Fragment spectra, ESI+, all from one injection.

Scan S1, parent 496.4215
'284.179' '6', '283.175' '48' = C12H27O7+, '239.149' '3'
'195.124' '3', '177.113' '15', '134.090' '3'
'133.086' '52', '90.063' '4', '89.060' '100'
-> C26H58NO7+; most likely C26H54O7 as [M+NH4]+. No structure assigned. Eluted at 393 s.
Ranked candidates for C26H54O7 [M+NH4]+: 0.30 3,6,9,12,15,18-Hexaoxadotriacontan-1-ol, CCCCCCCCCCCCCCOCCOCCOCCOCCOCCOCCO | 0.07 CCCCCCCCCCCCC(C)OCCOCCOCCOCCOCCOCCO (in silico) | 0.63 something else

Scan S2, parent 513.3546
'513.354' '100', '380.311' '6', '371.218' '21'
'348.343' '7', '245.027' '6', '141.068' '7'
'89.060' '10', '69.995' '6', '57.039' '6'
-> Unknown. Eluted at 416 s.

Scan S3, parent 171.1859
'171.186' '8' = C10H23N2+ precursor, '163.170' '2', '149.941' '5'
'142.147' '6', '131.082' '3', '130.062' '5'
'128.144' '10' = C8H18N+, '111.086' '2', '101.116' '6'
'100.112' '100' = C6H14N+, '90.032' '2', '89.071' '13'
'86.097' '9' = C5H12N+, '72.081' '9' = C4H10N+, '72.045' '6'
'65.086' '2'
-> C10H23N2+; most likely C10H22N2 as [M+H]+. No structure assigned. Eluted at 396 s.
